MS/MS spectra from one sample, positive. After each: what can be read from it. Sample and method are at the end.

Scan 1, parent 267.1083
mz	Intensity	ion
84.0429	53
110.0697	370
156.0768	438	C6H10N3O2+ loss of C5H5NO2
166.0612	86	C7H8N3O2+ loss of C4H7NO2
176.0819	139	C9H10N3O+ loss of C2H5NO3
204.0767	83	C10H10N3O2+ loss of CH5NO2
221.1031	729	C10H13N4O2+ loss of CH2O2
249.0980	999	C11H13N4O3+ loss of H2O
267.1089	535	precursor
ID: Composition C11H15N4O4+; not identified further. Likely class: Carboxylic acids and derivatives. Retention 2.6 min.
Possible structures (probability): O=C1CCC(C(=O)NC(Cc2cnc[nH]2)C(=O)O)N1 as [M+H]+: 0.06; Glutamylhistidine, NC(CCC(=O)O)C(=O)NC(Cc1c[nH]cn1)C(=O)O as [M+H-H2O]+: 0.06; other: 0.88

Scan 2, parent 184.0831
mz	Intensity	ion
68.0242	6
71.0604	137	C3H7N2+ loss of C3H3N3O2
72.0442	8	C3H6NO+ loss of C3H4N4O
72.0810	9	C4H10N+ loss of C2N4O2
84.0444	6	C4H6NO+ loss of C2H4N4O
113.0821	109	C4H9N4+ loss of C2HNO2
114.0298	24	C3H4N3O2+ loss of C3H6N2
138.1024	7
139.0250	53	C4H3N4O2+ loss of C2H7N
166.0497	18
166.0622	8
166.0976	8
167.0559	15	C6H7N4O2+ loss of NH3
184.0830	999	precursor
ID: Ion C6H10N5O2+, likely [M+H]+ of C6H9N5O2; structure open. Retention 2.6 min.

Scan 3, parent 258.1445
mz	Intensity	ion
84.0442	66	C4H6NO+ loss of C7H14N2O3
84.0808	205	C5H10N+ loss of C6H10N2O4
101.1072	31	C5H13N2+ loss of C6H7NO4
102.0550	41	C4H8NO2+ loss of C7H12N2O2
104.1070	91	C5H14NO+ loss of C6H6N2O3
129.1022	550	C6H13N2O+ loss of C5H7NO3
130.0863	111	C6H12NO2+ loss of C5H8N2O2
147.1128	123	C6H15N2O2+ loss of C5H5NO2
157.0971	70	C7H13N2O2+ loss of C4H7NO2
195.1127	38	C10H15N2O2+ loss of CH5NO2
222.1231	61	C11H16N3O2+ loss of 2 H2O
240.1340	139	C11H18N3O3+ loss of H2O
241.1184	48	C11H17N2O4+ loss of NH3
258.1447	999	precursor
ID: Composition C11H20N3O4+; not identified further. Likely class: Carboxylic acids and derivatives. Retention 2.6 min.

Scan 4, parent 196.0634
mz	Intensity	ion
69.0335	85	C4H5O+ loss of C2H9NO3S
92.0164	999	C2H6NOS+ loss of C4H8O3
98.0599	45	C5H8NO+ loss of CH6O3S
110.0270	932	C2H8NO2S+ loss of C4H6O2
160.0427	55	C6H10NO2S+ loss of 2 H2O
178.0531	47	C6H12NO3S+ loss of H2O
196.0637	529	precursor
ID: Ion C6H14NO4S+, likely [M+H]+ of C6H13NO4S; structure open. Retention 2.6 min.
Possible structures for C6H13NO4S [M+H]+ (probability): CC(CC(=O)O)S(=O)(=O)CCN (in silico): 0.14; other: 0.86

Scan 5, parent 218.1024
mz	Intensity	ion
72.0808	95
84.0444	28	C4H6NO+ loss of C5H10O4
86.0600	61	C4H8NO+ loss of C5H8O4
98.0600	112	C5H8NO+ loss of C4H8O4
116.0705	32	C5H10NO2+ loss of C4H6O3
126.0550	360	C6H8NO2+ loss of C3H8O3
128.0706	52
144.0656	343	C6H10NO3+ loss of C3H6O2
154.0862	263	C8H12NO2+ loss of CH2O2 + H2O
172.0967	171
182.0813	246	C9H12NO3+ loss of 2 H2O
200.0917	694	C9H14NO4+ loss of H2O
200.1277	43
218.1022	999	precursor
ID: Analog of Muramic acid (CC(OC1C(N)C(O)OC(CO)C1O)C(=O)O); mass difference -34.0055, -H2O2. Formula C9H15NO5, [M+H]+. Treat the relationship as a lead only. Retention 2.6 min.

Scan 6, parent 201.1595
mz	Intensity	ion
60.0810	40	C3H10N+ loss of C7H11NO2
72.0808	48	C4H10N+ loss of C6H11NO2
100.0757	216	C5H10NO+ loss of C5H11NO
129.1022	277	C6H13N2O+ loss of C4H8O
142.0863	999	C7H12NO2+ loss of C3H9N
201.1597	602	precursor
ID: Composition C10H21N2O2+; not identified further. Retention 2.6 min.
Possible structures for C10H21N2O2 [M]+ (probability): CC(=O)CC(C[N+](C)(C)C)NC(C)=O (in silico): 0.14; CC(=O)NC(=O)CCCC[N+](C)(C)C (in silico): 0.05; other: 0.81

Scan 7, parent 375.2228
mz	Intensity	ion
72.0808	46	C4H10N+
84.0807	94	C5H10N+
129.1022	223	C6H13N2O+
130.0863	263	C6H12NO2+
147.1128	545	C6H15N2O2+
183.1128	173	C9H15N2O2+ loss of C7H16N2O4
201.1235	235	C9H17N2O3+ loss of C7H14N2O3
246.1810	180	C11H24N3O3+ loss of C5H7NO3
276.1476	49
357.2128	999	C16H29N4O5+ loss of H2O
375.2236	422	precursor
ID: Ion C16H31N4O6+, likely [M+H]+ of C16H30N4O6; structure open. Likely class: Polypeptides. Retention 2.6 min.
Possible structures for C16H30N4O6 [M+H]+ (probability): glutamylvalyllysine, CC(C)C(NC(=O)C(N)CCC(=O)O)C(=O)NC(CCCCN)C(=O)O: 0.48; other: 0.52

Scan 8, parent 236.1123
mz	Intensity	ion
104.0707	49	C4H10NO2+ loss of C5H8O4
110.0964	78	C7H12N+ loss of C2H6O6
126.0551	146	C6H8NO2+ loss of C3H10O4
144.0655	132	C6H10NO3+ loss of C3H8O3
156.1018	296	C8H14NO2+ loss of CH4O4
182.0813	78	C9H12NO3+ loss of 3 H2O
200.0915	386	C9H14NO4+ loss of 2 H2O
218.1021	999	C9H16NO5+ loss of H2O
236.1124	110	precursor
ID: Ion C9H18NO6+, likely [M+H]+ of C9H17NO6; structure open. Retention 2.7 min.
Possible structures for C9H17NO6 [M+H]+ (probability): CCC(=O)NC(C=O)C(O)C(O)C(O)CO: 0.16; CCC(=O)NC1C(O)OC(CO)C(O)C1O: 0.10; CC(NC(CCCC(=O)O)C(=O)O)C(O)O: 0.07; other: 0.67

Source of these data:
Source: Homo sapiens
Sample: material: vaginal fluid; method: LC-MS/MS positive, data-dependent MS2 setting IE1
Dataset: Metabolomic Profiling of Biological Reference Materials using a Multi-Platform High Resolution Mass Spectrometric Approach
Tags: Metabolomics, Biofluid
